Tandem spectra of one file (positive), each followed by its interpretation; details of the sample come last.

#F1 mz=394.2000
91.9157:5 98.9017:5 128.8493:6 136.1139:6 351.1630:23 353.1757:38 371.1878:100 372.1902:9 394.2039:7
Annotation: Not annotated. Eluted at 7.2 min.

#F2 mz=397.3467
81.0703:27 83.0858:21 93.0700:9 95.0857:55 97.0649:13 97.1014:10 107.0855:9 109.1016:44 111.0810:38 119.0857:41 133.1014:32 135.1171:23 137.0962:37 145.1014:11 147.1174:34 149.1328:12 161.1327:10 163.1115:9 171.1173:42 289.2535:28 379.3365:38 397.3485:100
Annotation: The ion is C28H45O+. Eluted at 7.3 min.

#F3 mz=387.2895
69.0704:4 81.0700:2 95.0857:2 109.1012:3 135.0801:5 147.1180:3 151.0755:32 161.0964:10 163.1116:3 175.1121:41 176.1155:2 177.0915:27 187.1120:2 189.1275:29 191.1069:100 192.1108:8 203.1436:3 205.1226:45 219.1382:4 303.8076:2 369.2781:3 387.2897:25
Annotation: Ion formula probably C25H39O3+. Eluted at 7.4 min.

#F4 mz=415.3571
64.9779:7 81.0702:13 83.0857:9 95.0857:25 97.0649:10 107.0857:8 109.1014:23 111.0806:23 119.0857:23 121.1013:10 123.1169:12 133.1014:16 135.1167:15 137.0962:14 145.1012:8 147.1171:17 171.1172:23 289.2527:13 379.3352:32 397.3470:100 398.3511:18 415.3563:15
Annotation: C28H47O2+; most likely C28H46O2 as [M+H]+. No structure assigned. Likely class: Steroids and steroid derivatives. Eluted at 7.4 min.

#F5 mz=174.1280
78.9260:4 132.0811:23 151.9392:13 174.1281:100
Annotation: C12H16N+; most likely C12H15N as [M+H]+. No structure assigned. Eluted at 7.5 min.

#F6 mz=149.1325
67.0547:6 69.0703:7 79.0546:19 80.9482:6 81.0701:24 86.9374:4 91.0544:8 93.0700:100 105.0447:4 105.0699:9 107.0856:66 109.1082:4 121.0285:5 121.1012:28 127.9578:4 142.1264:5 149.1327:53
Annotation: The ion is C11H17+. Eluted at 7.5 min.

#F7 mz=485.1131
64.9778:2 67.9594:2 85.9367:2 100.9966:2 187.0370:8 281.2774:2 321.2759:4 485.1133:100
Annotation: Unknown. Eluted at 7.6 min.

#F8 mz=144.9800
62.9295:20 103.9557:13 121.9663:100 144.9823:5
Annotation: No annotation. Eluted at 7.6 min.

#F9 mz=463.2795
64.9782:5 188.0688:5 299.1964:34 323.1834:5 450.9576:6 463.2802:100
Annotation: Unknown. Eluted at 7.7 min.

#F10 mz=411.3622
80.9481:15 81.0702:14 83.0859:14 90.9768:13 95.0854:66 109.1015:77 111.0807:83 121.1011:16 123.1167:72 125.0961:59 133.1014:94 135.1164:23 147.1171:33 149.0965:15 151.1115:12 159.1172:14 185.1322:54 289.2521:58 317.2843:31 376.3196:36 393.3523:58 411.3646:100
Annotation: The ion is C29H47O+. Eluted at 7.7 min.

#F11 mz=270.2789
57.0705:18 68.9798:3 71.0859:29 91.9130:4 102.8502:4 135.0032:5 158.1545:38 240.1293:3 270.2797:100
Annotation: C17H36NO+; most likely C17H35NO as [M+H]+. No structure assigned. Eluted at 7.8 min.
Candidates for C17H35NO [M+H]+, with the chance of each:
  N,N-bis(2-ethylhexyl)formamide, CCCCC(CC)CN(C=O)CC(CC)CCCC: 0.28
  N,N-dioctylformamide, CCCCCCCCN(C=O)CCCCCCCC: 0.06
  N-octylnonanamide, CCCCCCCCNC(=O)CCCCCCCC: 0.04
  something else: 0.62

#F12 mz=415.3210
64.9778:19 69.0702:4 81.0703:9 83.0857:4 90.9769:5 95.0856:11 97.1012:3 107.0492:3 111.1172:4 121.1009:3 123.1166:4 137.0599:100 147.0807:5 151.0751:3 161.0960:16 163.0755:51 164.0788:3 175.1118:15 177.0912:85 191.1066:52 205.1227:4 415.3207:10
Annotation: The ion is C27H43O3+. Likely class: Prenol lipids. Eluted at 7.9 min.
Candidates, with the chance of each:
  Cc1cc(O)cc2c1OC(C)(CCCC(C)CCCC(C)CCCC(C)C(=O)O)CC2 as [M+H-H2O]+: 0.24
  CC(C)=CCC(=O)C(C)CCCC(C)CCCC1(C)CCc2cc(O)cc(C)c2O1 as [M+H]+ (in silico): 0.04
  something else: 0.72

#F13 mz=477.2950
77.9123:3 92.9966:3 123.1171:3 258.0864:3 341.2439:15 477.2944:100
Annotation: No confident match or formula. Eluted at 8.0 min.

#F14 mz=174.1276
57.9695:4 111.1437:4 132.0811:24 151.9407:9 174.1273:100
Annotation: C12H16N+; most likely C12H15N as [M+H]+. No structure assigned. Eluted at 8.1 min.

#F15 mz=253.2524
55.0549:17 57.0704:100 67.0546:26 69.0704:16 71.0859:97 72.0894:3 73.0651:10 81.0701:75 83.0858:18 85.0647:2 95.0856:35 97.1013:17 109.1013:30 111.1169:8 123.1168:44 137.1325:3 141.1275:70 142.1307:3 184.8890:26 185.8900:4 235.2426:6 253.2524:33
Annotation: The ion is C17H33O+. Likely class: Fatty Acyls. Eluted at 8.2 min.

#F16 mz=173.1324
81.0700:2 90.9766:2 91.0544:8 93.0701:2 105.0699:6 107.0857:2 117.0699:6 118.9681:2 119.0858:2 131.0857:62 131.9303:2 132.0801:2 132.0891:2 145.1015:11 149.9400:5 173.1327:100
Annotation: The ion is C13H17+. Eluted at 8.2 min.

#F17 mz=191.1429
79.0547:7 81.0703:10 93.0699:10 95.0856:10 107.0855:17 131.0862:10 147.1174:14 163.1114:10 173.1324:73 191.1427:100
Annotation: The ion is C13H19O+. Eluted at 8.2 min.

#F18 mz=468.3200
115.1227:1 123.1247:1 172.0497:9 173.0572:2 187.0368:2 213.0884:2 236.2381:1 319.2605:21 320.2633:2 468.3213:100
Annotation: Unknown. Eluted at 8.2 min.

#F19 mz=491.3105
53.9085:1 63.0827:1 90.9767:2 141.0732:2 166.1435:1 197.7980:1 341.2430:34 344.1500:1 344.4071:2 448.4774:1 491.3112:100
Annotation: Unknown. Eluted at 8.2 min.

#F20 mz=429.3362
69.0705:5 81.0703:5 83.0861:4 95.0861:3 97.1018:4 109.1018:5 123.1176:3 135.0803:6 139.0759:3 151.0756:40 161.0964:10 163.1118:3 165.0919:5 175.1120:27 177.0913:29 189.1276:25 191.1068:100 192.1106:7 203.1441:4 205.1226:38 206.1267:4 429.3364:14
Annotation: The ion is C28H45O3+. Likely class: Prenol lipids. Eluted at 8.2 min.

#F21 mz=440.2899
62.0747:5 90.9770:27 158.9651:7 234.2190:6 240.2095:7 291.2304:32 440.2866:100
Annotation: No annotation. Eluted at 8.4 min.

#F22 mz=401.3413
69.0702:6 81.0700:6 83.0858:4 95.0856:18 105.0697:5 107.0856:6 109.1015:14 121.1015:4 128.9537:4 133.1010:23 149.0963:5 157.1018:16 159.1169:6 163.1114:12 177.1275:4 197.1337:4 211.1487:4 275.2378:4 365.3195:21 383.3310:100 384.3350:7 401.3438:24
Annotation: The ion is C27H45O2+. Likely class: Steroids and steroid derivatives. Eluted at 8.4 min.

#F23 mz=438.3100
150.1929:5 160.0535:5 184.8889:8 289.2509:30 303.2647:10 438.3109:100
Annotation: Unassigned. Eluted at 8.5 min.

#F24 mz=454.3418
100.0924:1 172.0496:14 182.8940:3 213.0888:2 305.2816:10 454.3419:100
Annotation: Unknown. Eluted at 8.5 min.

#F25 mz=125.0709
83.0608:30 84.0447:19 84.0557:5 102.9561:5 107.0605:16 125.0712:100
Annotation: The ion is C6H9N2O+. Eluted at 8.6 min.

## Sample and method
Organism or sample type: Rattus norvegicus
Instrument: Q Exactive
Study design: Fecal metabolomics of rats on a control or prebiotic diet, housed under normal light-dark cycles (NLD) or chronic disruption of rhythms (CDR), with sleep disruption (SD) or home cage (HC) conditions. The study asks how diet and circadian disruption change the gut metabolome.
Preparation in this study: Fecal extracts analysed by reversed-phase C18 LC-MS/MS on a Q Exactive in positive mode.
Setting: normal light-dark cycle
Material: feces
Treatment: prebiotic diet
Data set: ONR Primary - Rat - fecal
